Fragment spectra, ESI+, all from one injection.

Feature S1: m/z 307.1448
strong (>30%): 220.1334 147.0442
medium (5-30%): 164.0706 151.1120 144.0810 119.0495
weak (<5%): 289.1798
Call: Ion C19H19N2O2+, likely [M+H]+ of C19H18N2O2; structure open. Observed at 6.5 min.
Assigned peaks: m/z 164.0706 C9H10NO2+ loss of C10H9N; m/z 147.0442 C9H7O2+ loss of C10H12N2; m/z 144.0810 C10H10N+ loss of C9H9NO2; m/z 119.0495 C8H7O+ loss of C11H12N2O
Structure candidates for C19H18N2O2 [M+H]+, most likely first: O=C(C=Cc1ccc(O)cc1)NCCc1c[nH]c2ccccc12 (0.51); O=C(C=Cc1ccc(O)cc1)NCCc1cc2ccccc2[nH]1 (0.06); none of these (0.43)

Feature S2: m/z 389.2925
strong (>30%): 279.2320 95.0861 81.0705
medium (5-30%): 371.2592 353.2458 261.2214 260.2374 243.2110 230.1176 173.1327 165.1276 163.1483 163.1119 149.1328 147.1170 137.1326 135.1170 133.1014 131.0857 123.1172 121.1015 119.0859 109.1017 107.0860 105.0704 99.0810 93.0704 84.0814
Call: Ion C21H41O6+, likely [M+H]+ of C21H40O6; structure open. Observed at 6.5 min.
Assigned peaks: m/z 279.2320 C18H31O2+ loss of C3H10O4; m/z 261.2214 C18H29O+ loss of C3H12O5; m/z 243.2110 C18H27+ loss of C3H14O6; m/z 173.1327 C13H17+; m/z 165.1276 C11H17O+; m/z 163.1483 C12H19+; m/z 163.1119 C11H15O+; m/z 149.1328 C11H17+; m/z 147.1170 C11H15+; m/z 137.1326 C10H17+; m/z 135.1170 C10H15+; m/z 133.1014 C10H13+; m/z 131.0857 C10H11+; m/z 123.1172 C9H15+; m/z 121.1015 C9H13+; m/z 119.0859 C9H11+; m/z 109.1017 C8H13+; m/z 107.0860 C8H11+; m/z 105.0704 C8H9+; m/z 99.0810 C6H11O+; m/z 95.0861 C7H11+; m/z 93.0704 C7H9+; m/z 81.0705 C6H9+

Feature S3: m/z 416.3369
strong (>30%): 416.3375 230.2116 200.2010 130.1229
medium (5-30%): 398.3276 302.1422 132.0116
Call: Best formula C23H45NO5 as [M+H]+; not identified further. Observed at 6.5 min.
Assigned peaks: m/z 416.3375 C23H46NO5+ precursor; m/z 398.3276 C23H44NO4+ loss of H2O; m/z 230.2116 C13H28NO2+ loss of C10H18O3; m/z 200.2010 C12H26NO+; m/z 130.1229 C7H16NO+

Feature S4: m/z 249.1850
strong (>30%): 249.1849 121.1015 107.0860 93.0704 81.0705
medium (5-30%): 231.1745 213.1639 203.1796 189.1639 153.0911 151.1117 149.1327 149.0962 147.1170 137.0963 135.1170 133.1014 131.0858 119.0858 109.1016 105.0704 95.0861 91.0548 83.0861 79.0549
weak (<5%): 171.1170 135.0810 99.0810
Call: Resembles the [M+H-H2O]+ spectrum of FA 18:3;O (m/z 277.2162); the precursor differs by -C2H4. That gives C16H25O2+. The link is tentative. Observed at 6.5 min.
Assigned peaks: m/z 249.1849 C16H25O2+ precursor; m/z 231.1745 C16H23O+ loss of H2O; m/z 213.1639 C16H21+ loss of 2 H2O; m/z 203.1796 C15H23+ loss of CH2O2; m/z 189.1639 C14H21+ loss of C2H4O2; m/z 171.1170 C13H15+ loss of C3H10O2; m/z 153.0911 C9H13O2+ loss of C7H12; m/z 149.1327 C11H17+ loss of C5H8O2; m/z 149.0962 C10H13O+ loss of C6H12O; m/z 147.1170 C11H15+ loss of C5H10O2; m/z 135.1170 C10H15+ loss of C6H10O2; m/z 135.0810 C9H11O+ loss of C7H14O; m/z 133.1014 C10H13+ loss of C6H12O2; m/z 131.0858 C10H11+ loss of C6H14O2; m/z 121.1015 C9H13+ loss of C7H12O2; m/z 119.0858 C9H11+ loss of C7H14O2; m/z 109.1016 C8H13+ loss of C8H12O2; m/z 107.0860 C8H11+ loss of C8H14O2; m/z 105.0704 C8H9+ loss of C8H16O2; m/z 95.0861 C7H11+ loss of C9H14O2; m/z 93.0704 C7H9+ loss of C9H16O2; m/z 91.0548 C7H7+ loss of C9H18O2; m/z 83.0861 C6H11+ loss of C10H14O2; m/z 81.0705 C6H9+ loss of C10H16O2; m/z 79.0549 C6H7+ loss of C10H18O2

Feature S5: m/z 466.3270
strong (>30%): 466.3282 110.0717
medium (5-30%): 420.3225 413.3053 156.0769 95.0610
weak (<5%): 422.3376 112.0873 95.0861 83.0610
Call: Level 3: related to FA 18:1 amide of histidine, with +CH2O2 (+46.0055 Da). Ion C25H44N3O5+, neutral C25H43N3O5. Treat the relationship as a lead only. Observed at 6.6 min.
Assigned peaks: m/z 466.3282 C25H44N3O5+ precursor; m/z 420.3225 C24H42N3O3+ loss of CH2O2; m/z 156.0769 C6H10N3O2+; m/z 110.0717 C5H8N3+; m/z 95.0861 C7H11+; m/z 95.0610 C5H7N2+; m/z 83.0610 C4H7N2+

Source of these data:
Species: Mus musculus
Acquired on: Q Exactive
Study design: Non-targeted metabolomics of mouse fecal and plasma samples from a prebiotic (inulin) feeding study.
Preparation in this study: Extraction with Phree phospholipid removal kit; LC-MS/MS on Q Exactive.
Extract: Phree phospholipid removal kit
Treatment: inulin prebiotic
Material: feces
Project: Plasma and Fecal Samples
Tags: metabolomics, plasma
Accession: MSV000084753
